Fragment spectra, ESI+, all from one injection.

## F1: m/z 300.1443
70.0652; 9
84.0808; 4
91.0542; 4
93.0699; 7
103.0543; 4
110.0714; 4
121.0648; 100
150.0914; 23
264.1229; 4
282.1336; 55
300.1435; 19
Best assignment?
Ion C14H22NO6+, likely [M+H]+ of C14H21NO6; structure open. Eluted at 32 s.
Assigned peaks: 70.0652 C4H8N+; 84.0808 C5H10N+; 93.0699 C7H9+; 103.0543 C8H7+ (loss of C6H15NO6); 121.0648 C8H9O+ (loss of C6H13NO5); 150.0914 C9H12NO+ (loss of C5H10O5); 282.1336 C14H20NO5+ (loss of H2O); 300.1435 precursor

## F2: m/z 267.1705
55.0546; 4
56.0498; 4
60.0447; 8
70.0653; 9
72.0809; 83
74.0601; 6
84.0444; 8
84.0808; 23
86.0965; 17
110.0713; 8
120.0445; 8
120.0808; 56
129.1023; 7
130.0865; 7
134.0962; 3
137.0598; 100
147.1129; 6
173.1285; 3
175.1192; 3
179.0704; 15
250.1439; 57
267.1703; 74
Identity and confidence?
The ion is C14H23N2O3+. Class: Phenols. Eluted at 36 s.
Assigned peaks: 60.0447 C2H6NO+; 70.0653 C4H8N+ (loss of C10H15NO3); 72.0809 C4H10N+ (loss of C10H13NO3); 74.0601 C3H8NO+ (loss of C11H15NO2); 84.0444 C4H6NO+ (loss of C10H17NO2); 84.0808 C5H10N+ (loss of C9H13NO3); 86.0965 C5H12N+ (loss of C9H11NO3); 120.0445 C7H6NO+ (loss of C7H17NO2); 120.0808 C8H10N+ (loss of C6H13NO3); 129.1023 C6H13N2O+ (loss of C8H10O2); 130.0865 C6H12NO2+ (loss of C8H11NO); 137.0598 C8H9O2+ (loss of C6H14N2O); 147.1129 C6H15N2O2+ (loss of C8H8O); 179.0704 C10H11O3+ (loss of C4H12N2); 250.1439 C14H20NO3+ (loss of NH3); 267.1703 precursor

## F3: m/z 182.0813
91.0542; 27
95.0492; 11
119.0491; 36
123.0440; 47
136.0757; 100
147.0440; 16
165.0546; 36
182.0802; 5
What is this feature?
The ion is C9H12NO3+. Class: Carboxylic acids and derivatives. Eluted at 37 s.
Assigned peaks: 91.0542 C7H7+ (loss of C2H5NO3); 95.0492 C6H7O+ (loss of C3H5NO2); 119.0491 C8H7O+ (loss of CH5NO2); 123.0440 C7H7O2+ (loss of C2H5NO); 136.0757 C8H10NO+ (loss of CH2O2); 147.0440 C9H7O2+ (loss of H2O + NH3); 165.0546 C9H9O3+ (loss of NH3); 182.0802 precursor

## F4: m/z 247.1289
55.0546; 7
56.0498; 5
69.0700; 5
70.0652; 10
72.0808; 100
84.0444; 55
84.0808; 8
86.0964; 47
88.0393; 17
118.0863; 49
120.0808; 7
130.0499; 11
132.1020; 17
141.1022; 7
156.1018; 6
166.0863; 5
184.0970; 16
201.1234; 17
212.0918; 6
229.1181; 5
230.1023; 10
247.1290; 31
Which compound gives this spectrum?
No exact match. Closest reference: Pyroglutamylvaline, CC(C)C(NC(=O)C1CCC(=O)N1)C(=O)O ([M+H]+ 229.1183), shifted by +18.0106 (+H2O). Ion formula C10H19N2O5+. The formula is firmer than the structure. Eluted at 40 s.
Assigned peaks: 55.0546 C4H7+ (loss of C6H12N2O5); 56.0498 C3H6N+ (loss of C7H13NO5); 69.0700 C5H9+ (loss of C5H10N2O5); 70.0652 C4H8N+ (loss of C6H11NO5); 72.0808 C4H10N+ (loss of C6H9NO5); 84.0444 C4H6NO+ (loss of C6H13NO4); 84.0808 C5H10N+ (loss of C5H9NO5); 86.0964 C5H12N+ (loss of C5H7NO5); 88.0393 C3H6NO2+ (loss of C7H13NO3); 118.0863 C5H12NO2+ (loss of C5H7NO3); 132.1020 C6H14NO2+ (loss of C4H5NO3); 141.1022 C7H13N2O+ (loss of C3H6O4); 156.1018 C8H14NO2+ (loss of C2H5NO3); 166.0863 C9H12NO2+ (loss of CH7NO3); 184.0970 C9H14NO3+ (loss of CH5NO2); 201.1234 C9H17N2O3+ (loss of CH2O2); 212.0918 C10H14NO4+ (loss of H2O + NH3); 229.1181 C10H17N2O4+ (loss of H2O); 230.1023 C10H16NO5+ (loss of NH3); 247.1290 precursor

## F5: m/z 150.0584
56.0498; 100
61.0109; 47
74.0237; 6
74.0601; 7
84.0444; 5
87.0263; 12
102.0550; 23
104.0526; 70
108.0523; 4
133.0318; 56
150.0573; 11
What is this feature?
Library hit: Methionine; C5H11NO2S; [M+H]+; CSCCC(N)C(=O)O. No standard was run, so an isomer is possible. Class: Organic acids and derivatives > Carboxylic acids and derivatives. Eluted at 42 s.
Assigned peaks: 56.0498 C3H6N+ (loss of C2H6O2S); 61.0109 C2H5S+ (loss of C3H7NO2); 74.0237 C2H4NO2+ (loss of C3H8S); 74.0601 C3H8NO+ (loss of C2H4OS); 84.0444 C4H6NO+ (loss of CH6OS); 87.0263 C4H7S+ (loss of CH5NO2); 102.0550 C4H8NO2+ (loss of CH4S); 104.0526 C4H10NS+ (loss of CH2O2); 133.0318 C5H9O2S+ (loss of NH3); 150.0573 precursor

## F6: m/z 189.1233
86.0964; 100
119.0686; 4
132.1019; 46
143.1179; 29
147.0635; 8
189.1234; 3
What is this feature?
The ion is C8H17N2O3+. Class: Carboxylic acids and derivatives. Eluted at 44 s.
Assigned peaks: 86.0964 C5H12N+ (loss of C3H5NO3); 132.1019 C6H14NO2+ (loss of C2H3NO); 143.1179 C7H15N2O+ (loss of CH2O2); 189.1234 precursor

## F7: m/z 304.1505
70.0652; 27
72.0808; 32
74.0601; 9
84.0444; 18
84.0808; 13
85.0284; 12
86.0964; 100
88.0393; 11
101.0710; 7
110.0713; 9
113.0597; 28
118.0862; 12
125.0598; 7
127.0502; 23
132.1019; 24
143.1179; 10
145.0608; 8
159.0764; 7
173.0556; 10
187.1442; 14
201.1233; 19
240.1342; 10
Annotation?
Ion C12H22N3O6+, likely [M+H]+ of C12H21N3O6; structure open. Eluted at 45 s.
Assigned peaks: 70.0652 C4H8N+; 72.0808 C4H10N+; 74.0601 C3H8NO+; 84.0444 C4H6NO+; 84.0808 C5H10N+; 85.0284 C4H5O2+; 86.0964 C5H12N+; 88.0393 C3H6NO2+; 101.0710 C4H9N2O+; 110.0713 C5H8N3+ (loss of C7H14O6); 113.0597 C6H9O2+ (loss of C6H13N3O4); 118.0862 C5H12NO2+ (loss of C7H10N2O4); 125.0598 C7H9O2+ (loss of C5H13N3O4); 127.0502 C5H7N2O2+ (loss of C7H15NO4); 132.1019 C6H14NO2+ (loss of C6H8N2O4); 143.1179 C7H15N2O+ (loss of C5H7NO5); 145.0608 C5H9N2O3+ (loss of C7H13NO3); 159.0764 C6H11N2O3+ (loss of C6H11NO3); 173.0556 C6H9N2O4+ (loss of C6H13NO2); 187.1442 C9H19N2O2+ (loss of C3H3NO4); 201.1233 C9H17N2O3+ (loss of C3H5NO3); 240.1342 C11H18N3O3+ (loss of CH2O2 + H2O)
Chance of each structure for C12H21N3O6 [M+H]+: Gly-Asp-Ile, CCC(C)C(NC(=O)C(CC(=O)O)NC(=O)CN)C(=O)O, p=8%; Gly-Asp-Leu, CC(C)CC(NC(=O)C(CC(=O)O)NC(=O)CN)C(=O)O, p=5%; not listed, p=87%

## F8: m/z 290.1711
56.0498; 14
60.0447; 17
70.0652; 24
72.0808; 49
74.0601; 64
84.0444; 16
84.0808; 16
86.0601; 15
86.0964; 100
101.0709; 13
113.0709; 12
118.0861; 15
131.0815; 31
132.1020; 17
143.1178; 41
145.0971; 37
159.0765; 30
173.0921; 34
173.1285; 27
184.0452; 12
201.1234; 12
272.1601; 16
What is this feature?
Ion C12H24N3O5+, likely [M+H]+ of C12H23N3O5; structure open. Eluted at 46 s.
Assigned peaks: 56.0498 C3H6N+; 60.0447 C2H6NO+; 70.0652 C4H8N+; 72.0808 C4H10N+; 74.0601 C3H8NO+; 84.0444 C4H6NO+; 84.0808 C5H10N+; 86.0601 C4H8NO+; 86.0964 C5H12N+; 101.0709 C4H9N2O+ (loss of C8H15NO4); 113.0709 C5H9N2O+ (loss of C7H15NO4); 118.0861 C5H12NO2+ (loss of C7H12N2O3); 131.0815 C5H11N2O2+ (loss of C7H13NO3); 132.1020 C6H14NO2+ (loss of C6H10N2O3); 143.1178 C7H15N2O+ (loss of C5H9NO4); 145.0971 C6H13N2O2+ (loss of C6H11NO3); 159.0765 C6H11N2O3+ (loss of C6H13NO2); 173.0921 C7H13N2O3+ (loss of C5H11NO2); 173.1285 C8H17N2O2+ (loss of C4H7NO3); 201.1234 C9H17N2O3+ (loss of C3H7NO2); 272.1601 C12H22N3O4+ (loss of H2O)
Chance of each structure for C12H23N3O5 [M+H]+: Gly-Thr-Ile, CCC(C)C(NC(=O)C(NC(=O)CN)C(C)O)C(=O)O, p=8%; Ser-Ala-Ile, CCC(C)C(NC(=O)C(C)NC(=O)C(N)CO)C(=O)O, p=4%; Gly-Ile-Thr, CCC(C)C(NC(=O)CN)C(=O)NC(C(=O)O)C(C)O, p=4%; not listed, p=84%

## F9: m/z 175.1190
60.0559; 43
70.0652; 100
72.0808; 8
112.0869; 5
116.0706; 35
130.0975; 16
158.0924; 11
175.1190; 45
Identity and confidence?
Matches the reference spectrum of Arginine. Formula C6H14N4O2, ion [M+H]+, structure N=C(N)NCCCC(N)C(=O)O. (Organic acids and derivatives > Carboxylic acids and derivatives). Eluted at 46 s.
Assigned peaks: 70.0652 C4H8N+ (loss of C2H7N3O2); 72.0808 C4H10N+ (loss of C2H5N3O2); 112.0869 C5H10N3+ (loss of CH5NO2); 116.0706 C5H10NO2+ from *CCCC(N)C(=O)O; 130.0975 C5H12N3O+ (loss of CH3NO); 158.0924 C6H12N3O2+ (loss of NH3); 175.1190 precursor

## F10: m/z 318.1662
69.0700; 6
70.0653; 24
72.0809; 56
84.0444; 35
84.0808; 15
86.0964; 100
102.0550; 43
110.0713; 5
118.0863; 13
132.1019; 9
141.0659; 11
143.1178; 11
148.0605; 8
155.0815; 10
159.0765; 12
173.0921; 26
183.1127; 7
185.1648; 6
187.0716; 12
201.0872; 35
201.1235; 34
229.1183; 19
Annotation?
Ion C13H24N3O6+, likely [M+H]+ of C13H23N3O6; structure open. Eluted at 48 s.
Assigned peaks: 69.0700 C5H9+; 70.0653 C4H8N+; 72.0809 C4H10N+; 84.0444 C4H6NO+; 84.0808 C5H10N+; 86.0964 C5H12N+; 102.0550 C4H8NO2+; 110.0713 C5H8N3+; 118.0863 C5H12NO2+; 132.1019 C6H14NO2+ (loss of C7H10N2O4); 141.0659 C6H9N2O2+ (loss of C7H15NO4); 143.1178 C7H15N2O+ (loss of C6H9NO5); 148.0605 C5H10NO4+ (loss of C8H14N2O2); 155.0815 C7H11N2O2+ (loss of C6H13NO4); 159.0765 C6H11N2O3+ (loss of C7H13NO3); 173.0921 C7H13N2O3+ (loss of C6H11NO3); 183.1127 C9H15N2O2+ (loss of C4H9NO4); 185.1648 C10H21N2O+ (loss of C3H3NO5); 187.0716 C7H11N2O4+ (loss of C6H13NO2); 201.0872 C8H13N2O4+ (loss of C5H11NO2); 201.1235 C9H17N2O3+ (loss of C4H7NO3); 229.1183 C10H17N2O4+ (loss of C3H7NO2)

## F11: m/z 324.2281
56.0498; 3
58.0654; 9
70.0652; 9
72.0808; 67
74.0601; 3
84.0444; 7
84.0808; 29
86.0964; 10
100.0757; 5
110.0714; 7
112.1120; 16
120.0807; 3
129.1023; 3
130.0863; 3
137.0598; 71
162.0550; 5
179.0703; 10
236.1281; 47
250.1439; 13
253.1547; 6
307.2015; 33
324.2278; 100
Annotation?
Ion C17H30N3O3+, likely [M+H]+ of C17H29N3O3; structure open. Eluted at 48 s.
Assigned peaks: 58.0654 C3H8N+; 70.0652 C4H8N+; 72.0808 C4H10N+; 84.0444 C4H6NO+; 84.0808 C5H10N+; 86.0964 C5H12N+; 100.0757 C5H10NO+; 110.0714 C5H8N3+; 112.1120 C7H14N+; 120.0807 C8H10N+; 129.1023 C6H13N2O+ (loss of C11H17NO2); 130.0863 C6H12NO2+ (loss of C11H18N2O); 137.0598 C8H9O2+ (loss of C9H21N3O); 162.0550 C9H8NO2+ (loss of C8H22N2O); 179.0703 C10H11O3+ (loss of C7H19N3); 236.1281 C13H18NO3+ (loss of C4H12N2); 250.1439 C14H20NO3+ (loss of C3H10N2); 253.1547 C13H21N2O3+ (loss of C4H9N); 307.2015 C17H27N2O3+ (loss of NH3); 324.2278 precursor
Chance of each structure for C17H29N3O3 [M+H]+: COc1cc(CCC(=O)NCCCCNCCCN)ccc1O (in silico), p=8%; COc1cc(CCC(=O)NCCCNCCCCN)ccc1O (in silico), p=6%; COc1ccc(CCC(=O)NCCCNCCCCN)cc1O (in silico), p=3%; not listed, p=83%

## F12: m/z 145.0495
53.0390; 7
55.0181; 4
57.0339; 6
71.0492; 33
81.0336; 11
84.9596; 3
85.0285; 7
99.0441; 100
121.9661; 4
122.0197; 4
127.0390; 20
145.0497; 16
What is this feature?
The ion is C6H9O4+. Eluted at 48 s.
Assigned peaks: 53.0390 C4H5+ (loss of C2H4O4); 57.0339 C3H5O+ (loss of C3H4O3); 71.0492 C4H7O+ (loss of C2H2O3); 81.0336 C5H5O+ (loss of CH2O2 + H2O); 85.0285 C4H5O2+ (loss of C2H4O2); 99.0441 C5H7O2+ (loss of CH2O2); 127.0390 C6H7O3+ (loss of H2O); 145.0497 precursor

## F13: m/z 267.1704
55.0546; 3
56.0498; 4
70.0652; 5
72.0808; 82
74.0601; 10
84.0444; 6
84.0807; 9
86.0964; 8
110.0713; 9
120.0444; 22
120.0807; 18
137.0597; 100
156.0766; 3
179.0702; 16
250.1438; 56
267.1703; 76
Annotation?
The ion is C14H23N2O3+. Class: Phenols. Eluted at 49 s.
Assigned peaks: 56.0498 C3H6N+; 70.0652 C4H8N+ (loss of C10H15NO3); 72.0808 C4H10N+ (loss of C10H13NO3); 74.0601 C3H8NO+ (loss of C11H15NO2); 84.0444 C4H6NO+ (loss of C10H17NO2); 84.0807 C5H10N+ (loss of C9H13NO3); 86.0964 C5H12N+ (loss of C9H11NO3); 120.0444 C7H6NO+ (loss of C7H17NO2); 120.0807 C8H10N+ (loss of C6H13NO3); 137.0597 C8H9O2+ (loss of C6H14N2O); 179.0702 C10H11O3+ (loss of C4H12N2); 250.1438 C14H20NO3+ (loss of NH3); 267.1703 precursor

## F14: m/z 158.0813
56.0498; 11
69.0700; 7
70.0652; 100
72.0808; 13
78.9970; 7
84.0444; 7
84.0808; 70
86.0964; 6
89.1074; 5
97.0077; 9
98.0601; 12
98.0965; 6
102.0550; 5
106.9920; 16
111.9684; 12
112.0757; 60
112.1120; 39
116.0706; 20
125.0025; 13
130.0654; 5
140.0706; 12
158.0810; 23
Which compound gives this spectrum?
The ion is C7H12NO3+. Eluted at 51 s.
Assigned peaks: 56.0498 C3H6N+ (loss of C4H6O3); 69.0700 C5H9+ (loss of C2H3NO3); 70.0652 C4H8N+ (loss of C3H4O3); 72.0808 C4H10N+ (loss of C3H2O3); 84.0444 C4H6NO+ (loss of C3H6O2); 84.0808 C5H10N+ (loss of C2H2O3); 86.0964 C5H12N+ (loss of C2O3); 98.0601 C5H8NO+ (loss of C2H4O2); 102.0550 C4H8NO2+ (loss of C3H4O); 112.0757 C6H10NO+ (loss of CH2O2); 116.0706 C5H10NO2+ (loss of C2H2O); 140.0706 C7H10NO2+ (loss of H2O); 158.0810 precursor

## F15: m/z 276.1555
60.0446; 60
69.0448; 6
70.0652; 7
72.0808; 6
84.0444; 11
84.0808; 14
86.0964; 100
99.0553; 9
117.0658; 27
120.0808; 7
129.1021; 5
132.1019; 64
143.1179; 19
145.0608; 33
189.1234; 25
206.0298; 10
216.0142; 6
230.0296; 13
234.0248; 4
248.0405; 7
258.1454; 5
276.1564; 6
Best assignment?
Ion C11H22N3O5+, likely [M+H]+ of C11H21N3O5; structure open. Class: Carboxylic acids and derivatives. Eluted at 52 s.
Assigned peaks: 60.0446 C2H6NO+; 69.0448 C3H5N2+; 70.0652 C4H8N+; 72.0808 C4H10N+; 84.0444 C4H6NO+ (loss of C7H16N2O4); 84.0808 C5H10N+ (loss of C6H12N2O5); 86.0964 C5H12N+ (loss of C6H10N2O5); 99.0553 C4H7N2O+ (loss of C7H15NO4); 117.0658 C4H9N2O2+ (loss of C7H13NO3); 120.0808 C8H10N+ (loss of C3H12N2O5); 129.1021 C6H13N2O+ (loss of C5H9NO4); 132.1019 C6H14NO2+ (loss of C5H8N2O3); 143.1179 C7H15N2O+ (loss of C4H7NO4); 145.0608 C5H9N2O3+ (loss of C6H13NO2); 189.1234 C8H17N2O3+ (loss of C3H5NO2); 258.1454 C11H20N3O4+ (loss of H2O); 276.1564 precursor
Chance of each structure for C11H21N3O5 [M+H]+: Ser-Gly-Ile, CCC(C)C(NC(=O)CNC(=O)C(N)CO)C(=O)O, p=14%; Ser-Gly-Leu, CC(C)CC(NC(=O)CNC(=O)C(N)CO)C(=O)O, p=12%; not listed, p=74%

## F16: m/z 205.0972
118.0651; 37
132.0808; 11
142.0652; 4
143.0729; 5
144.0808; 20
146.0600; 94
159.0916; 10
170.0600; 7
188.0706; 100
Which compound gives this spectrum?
Level 2: Tryptophan | C11H12N2O2 | [M+H]+ | NC(Cc1c[nH]c2ccccc12)C(=O)O. Compound class: Indoles and derivatives. Eluted at 53 s.
Assigned peaks: 118.0651 C8H8N+ from *c1c[nH]c2ccccc12; 132.0808 C9H10N+ from *Cc1c[nH]c2ccccc12; 142.0652 C10H8N+ (loss of CH5NO2); 144.0808 C10H10N+ (loss of CH3NO2); 146.0600 C9H8NO+ (loss of C2H5NO); 159.0916 C10H11N2+ tryptophan immonium; 170.0600 C11H8NO+ (loss of H2O + NH3); 188.0706 C11H10NO2+ (loss of NH3)

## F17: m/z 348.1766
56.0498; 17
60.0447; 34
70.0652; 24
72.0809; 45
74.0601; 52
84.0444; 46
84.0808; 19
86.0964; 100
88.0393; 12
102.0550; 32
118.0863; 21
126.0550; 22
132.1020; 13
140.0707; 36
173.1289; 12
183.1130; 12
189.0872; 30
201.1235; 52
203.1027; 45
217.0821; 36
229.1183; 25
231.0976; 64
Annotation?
Ion C14H26N3O7+, likely [M+H]+ of C14H25N3O7; structure open. Eluted at 53 s.
Assigned peaks: 56.0498 C3H6N+; 60.0447 C2H6NO+; 70.0652 C4H8N+; 72.0809 C4H10N+; 74.0601 C3H8NO+; 84.0444 C4H6NO+; 84.0808 C5H10N+; 86.0964 C5H12N+; 88.0393 C3H6NO2+; 102.0550 C4H8NO2+; 118.0863 C5H12NO2+; 126.0550 C6H8NO2+; 132.1020 C6H14NO2+; 140.0707 C7H10NO2+; 173.1289 C8H17N2O2+ (loss of C6H9NO5); 183.1130 C9H15N2O2+ (loss of C5H11NO5); 189.0872 C7H13N2O4+ (loss of C7H13NO3); 201.1235 C9H17N2O3+ (loss of C5H9NO4); 203.1027 C8H15N2O4+ (loss of C6H11NO3); 217.0821 C8H13N2O5+ (loss of C6H13NO2); 229.1183 C10H17N2O4+ (loss of C4H9NO3); 231.0976 C9H15N2O5+ (loss of C5H11NO2)

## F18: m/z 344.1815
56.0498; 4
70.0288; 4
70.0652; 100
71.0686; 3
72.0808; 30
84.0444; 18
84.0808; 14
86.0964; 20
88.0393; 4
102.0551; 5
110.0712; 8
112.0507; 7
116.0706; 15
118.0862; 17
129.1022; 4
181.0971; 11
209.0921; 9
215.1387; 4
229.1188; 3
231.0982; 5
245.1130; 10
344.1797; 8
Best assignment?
Ion C15H26N3O6+, likely [M+H]+ of C15H25N3O6; structure open. Eluted at 55 s.
Assigned peaks: 56.0498 C3H6N+; 70.0288 C3H4NO+; 70.0652 C4H8N+; 72.0808 C4H10N+; 84.0444 C4H6NO+; 84.0808 C5H10N+; 86.0964 C5H12N+; 88.0393 C3H6NO2+; 102.0551 C4H8NO2+; 110.0712 C5H8N3+; 112.0507 C4H6N3O+; 116.0706 C5H10NO2+; 118.0862 C5H12NO2+; 129.1022 C6H13N2O+; 181.0971 C9H13N2O2+ (loss of C6H13NO4); 209.0921 C10H13N2O3+ (loss of C5H13NO3); 231.0982 C9H15N2O5+ (loss of C6H11NO); 245.1130 C10H17N2O5+ (loss of C5H9NO); 344.1797 precursor

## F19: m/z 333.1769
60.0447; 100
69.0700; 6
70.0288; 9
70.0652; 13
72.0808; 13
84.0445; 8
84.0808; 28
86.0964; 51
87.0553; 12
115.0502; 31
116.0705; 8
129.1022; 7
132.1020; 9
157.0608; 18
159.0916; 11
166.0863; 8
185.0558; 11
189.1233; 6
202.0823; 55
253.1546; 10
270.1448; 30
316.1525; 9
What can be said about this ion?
Ion C13H25N4O6+, likely [M+H]+ of C13H24N4O6; structure open. Class: Polypeptides. Eluted at 55 s.
Assigned peaks: 60.0447 C2H6NO+; 69.0700 C5H9+; 70.0288 C3H4NO+; 70.0652 C4H8N+; 72.0808 C4H10N+; 84.0445 C4H6NO+; 84.0808 C5H10N+; 86.0964 C5H12N+; 87.0553 C3H7N2O+; 115.0502 C4H7N2O2+; 116.0705 C5H10NO2+; 129.1022 C6H13N2O+; 132.1020 C6H14NO2+; 157.0608 C6H9N2O3+ (loss of C7H16N2O3); 159.0916 C10H11N2+ (loss of C3H14N2O6); 166.0863 C9H12NO2+ (loss of C4H13N3O4); 185.0558 C7H9N2O4+ (loss of C6H16N2O2); 189.1233 C8H17N2O3+ (loss of C5H8N2O3); 202.0823 C7H12N3O4+ (loss of C6H13NO2); 270.1448 C12H20N3O4+ (loss of CH5NO2)
Chance of each structure for C13H24N4O6 [M+H]+: CCC(C)C(NC(=O)CNC(=O)CNC(=O)C(N)CO)C(=O)O (in silico), p=7%; CC(C)CC(NC(=O)CNC(=O)CNC(=O)C(N)CO)C(=O)O (in silico), p=6%; Ser-Asn-Ile, CCC(C)C(NC(=O)C(CC(N)=O)NC(=O)C(N)CO)C(=O)O, p=4%; Ser-Asn-Leu, CC(C)CC(NC(=O)C(CC(N)=O)NC(=O)C(N)CO)C(=O)O, p=4%; not listed, p=79%

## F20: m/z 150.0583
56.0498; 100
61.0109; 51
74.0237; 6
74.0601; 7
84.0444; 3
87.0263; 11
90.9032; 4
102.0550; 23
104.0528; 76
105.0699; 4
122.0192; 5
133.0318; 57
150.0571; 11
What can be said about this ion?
[M+H]+, C5H11NO2S, C(=O)(O)C(N)CCSC, Methionine [level 2] A positional isomer or stereoisomer could give the same spectrum. Belongs to Organic acids and derivatives > Carboxylic acids and derivatives. Eluted at 55 s.
Assigned peaks: 56.0498 C3H6N+ (loss of C2H6O2S); 61.0109 C2H5S+ (loss of C3H7NO2); 74.0237 C2H4NO2+ (loss of C3H8S); 74.0601 C3H8NO+ (loss of C2H4OS); 84.0444 C4H6NO+ (loss of CH6OS); 87.0263 C4H7S+ (loss of CH5NO2); 102.0550 C4H8NO2+ (loss of CH4S); 104.0528 C4H10NS+ (loss of CH2O2); 133.0318 C5H9O2S+ (loss of NH3); 150.0571 precursor

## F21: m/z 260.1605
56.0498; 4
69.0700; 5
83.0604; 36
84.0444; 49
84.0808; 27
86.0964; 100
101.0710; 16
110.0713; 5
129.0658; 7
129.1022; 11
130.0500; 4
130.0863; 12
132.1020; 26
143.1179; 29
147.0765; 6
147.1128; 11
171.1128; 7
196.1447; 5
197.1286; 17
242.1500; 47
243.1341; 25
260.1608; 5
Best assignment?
Ion C11H22N3O4+, likely [M+H]+ of C11H21N3O4; structure open. Class: Carboxylic acids and derivatives. Eluted at 55 s.
Assigned peaks: 56.0498 C3H6N+; 69.0700 C5H9+ (loss of C6H13N3O4); 83.0604 C4H7N2+ (loss of C7H15NO4); 84.0444 C4H6NO+ (loss of C7H16N2O3); 84.0808 C5H10N+ (loss of C6H12N2O4); 86.0964 C5H12N+ (loss of C6H10N2O4); 101.0710 C4H9N2O+ (loss of C7H13NO3); 110.0713 C5H8N3+ (loss of C6H14O4); 129.0658 C5H9N2O2+ (loss of C6H13NO2); 129.1022 C6H13N2O+ (loss of C5H9NO3); 130.0500 C5H8NO3+ (loss of C6H14N2O); 130.0863 C6H12NO2+ (loss of C5H10N2O2); 132.1020 C6H14NO2+ (loss of C5H8N2O2); 143.1179 C7H15N2O+ (loss of C4H7NO3); 147.0765 C5H11N2O3+ (loss of C6H11NO); 147.1128 C6H15N2O2+ (loss of C5H7NO2); 171.1128 C8H15N2O2+ (loss of C3H7NO2); 196.1447 C10H18N3O+ (loss of CH2O2 + H2O); 197.1286 C10H17N2O2+ (loss of CH5NO2); 242.1500 C11H20N3O3+ (loss of H2O); 243.1341 C11H19N2O4+ (loss of NH3); 260.1608 precursor
Chance of each structure for C11H21N3O4 [M+H]+: Gln-Ile, CCC(C)C(NC(=O)C(N)CCC(N)=O)C(=O)O, p=13%; Gln-Leu, CC(C)CC(NC(=O)C(N)CCC(N)=O)C(=O)O, p=4%; not listed, p=83%

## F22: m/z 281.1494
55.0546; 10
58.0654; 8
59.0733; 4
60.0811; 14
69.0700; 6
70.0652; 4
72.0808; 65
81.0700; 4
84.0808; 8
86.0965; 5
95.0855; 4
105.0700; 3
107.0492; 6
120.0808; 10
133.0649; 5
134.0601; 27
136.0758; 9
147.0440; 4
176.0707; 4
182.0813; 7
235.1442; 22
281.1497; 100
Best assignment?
The ion is C14H21N2O4+. Class: Carboxylic acids and derivatives. Eluted at 56 s.
Assigned peaks: 55.0546 C4H7+; 58.0654 C3H8N+; 60.0811 C3H10N+; 69.0700 C5H9+; 70.0652 C4H8N+; 72.0808 C4H10N+; 81.0700 C6H9+; 84.0808 C5H10N+ (loss of C9H11NO4); 86.0965 C5H12N+ (loss of C9H9NO4); 95.0855 C7H11+ (loss of C7H10N2O4); 105.0700 C8H9+ (loss of C6H12N2O4); 107.0492 C7H7O+ (loss of C7H14N2O3); 120.0808 C8H10N+ (loss of C6H11NO4); 133.0649 C9H9O+ (loss of C5H12N2O3); 134.0601 C8H8NO+ (loss of C6H13NO3); 136.0758 C8H10NO+ (loss of C6H11NO3); 147.0440 C9H7O2+ (loss of C5H14N2O2); 176.0707 C10H10NO2+ (loss of C4H11NO2); 182.0813 C9H12NO3+ (loss of C5H9NO); 235.1442 C13H19N2O2+ (loss of CH2O2); 281.1497 precursor

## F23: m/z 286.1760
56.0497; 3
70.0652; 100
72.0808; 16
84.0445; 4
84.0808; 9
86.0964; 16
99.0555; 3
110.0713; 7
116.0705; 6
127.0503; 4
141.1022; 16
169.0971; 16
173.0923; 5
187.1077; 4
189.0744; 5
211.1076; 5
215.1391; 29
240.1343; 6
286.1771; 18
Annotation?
Ion C13H24N3O4+, likely [M+H]+ of C13H23N3O4; structure open. Class: Carboxylic acids and derivatives. Eluted at 57 s.
Assigned peaks: 70.0652 C4H8N+; 72.0808 C4H10N+; 84.0808 C5H10N+; 86.0964 C5H12N+; 110.0713 C5H8N3+ (loss of C8H16O4); 116.0705 C5H10NO2+ (loss of C8H14N2O2); 141.1022 C7H13N2O+ (loss of C6H11NO3); 169.0971 C8H13N2O2+ (loss of C5H11NO2); 173.0923 C7H13N2O3+ (loss of C6H11NO); 211.1076 C10H15N2O3+ (loss of C3H9NO); 215.1391 C10H19N2O3+ (loss of C3H5NO); 240.1343 C11H18N3O3+ (loss of C2H6O); 286.1771 precursor
Chance of each structure for C13H23N3O4 [M+H]+: Ala-Val-Pro, CC(N)C(=O)NC(C(=O)N1CCCC1C(=O)O)C(C)C, p=30%; not listed, p=70%

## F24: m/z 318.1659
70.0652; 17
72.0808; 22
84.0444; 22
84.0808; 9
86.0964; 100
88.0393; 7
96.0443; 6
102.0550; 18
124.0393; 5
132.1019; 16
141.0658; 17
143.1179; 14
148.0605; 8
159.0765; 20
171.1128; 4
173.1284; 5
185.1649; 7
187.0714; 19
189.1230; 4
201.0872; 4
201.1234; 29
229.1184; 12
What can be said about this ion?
Ion C13H24N3O6+, likely [M+H]+ of C13H23N3O6; structure open. Eluted at 59 s.
Assigned peaks: 70.0652 C4H8N+; 72.0808 C4H10N+; 84.0444 C4H6NO+; 84.0808 C5H10N+; 86.0964 C5H12N+; 88.0393 C3H6NO2+; 96.0443 C5H6NO+; 102.0550 C4H8NO2+; 124.0393 C6H6NO2+ (loss of C7H18N2O4); 132.1019 C6H14NO2+ (loss of C7H10N2O4); 141.0658 C6H9N2O2+ (loss of C7H15NO4); 143.1179 C7H15N2O+ (loss of C6H9NO5); 148.0605 C5H10NO4+ (loss of C8H14N2O2); 159.0765 C6H11N2O3+ (loss of C7H13NO3); 173.1284 C8H17N2O2+ (loss of C5H7NO4); 185.1649 C10H21N2O+ (loss of C3H3NO5); 187.0714 C7H11N2O4+ (loss of C6H13NO2); 189.1230 C8H17N2O3+ (loss of C5H7NO3); 201.0872 C8H13N2O4+ (loss of C5H11NO2); 201.1234 C9H17N2O3+ (loss of C4H7NO3); 229.1184 C10H17N2O4+ (loss of C3H7NO2)

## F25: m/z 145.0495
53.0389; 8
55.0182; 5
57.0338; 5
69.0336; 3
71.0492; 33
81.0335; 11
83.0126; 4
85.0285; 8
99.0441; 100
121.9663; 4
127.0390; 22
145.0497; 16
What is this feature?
The ion is C6H9O4+. Eluted at 59 s.
Assigned peaks: 53.0389 C4H5+ (loss of C2H4O4); 55.0182 C3H3O+ (loss of C3H6O3); 57.0338 C3H5O+ (loss of C3H4O3); 71.0492 C4H7O+ (loss of C2H2O3); 81.0335 C5H5O+ (loss of CH2O2 + H2O); 85.0285 C4H5O2+ (loss of C2H4O2); 99.0441 C5H7O2+ (loss of CH2O2); 127.0390 C6H7O3+ (loss of H2O); 145.0497 precursor

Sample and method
Organism: Mus musculus
Instrument: Q Exactive
Preparation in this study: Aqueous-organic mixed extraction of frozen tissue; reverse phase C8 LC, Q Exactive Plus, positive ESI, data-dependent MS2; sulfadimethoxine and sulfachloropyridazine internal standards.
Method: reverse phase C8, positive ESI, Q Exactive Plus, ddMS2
Treatment: Trypanosoma cruzi infection
Time: 12 days post infection
Material: colon contents
Data set: Mice GIMap Large-Intestine Positive
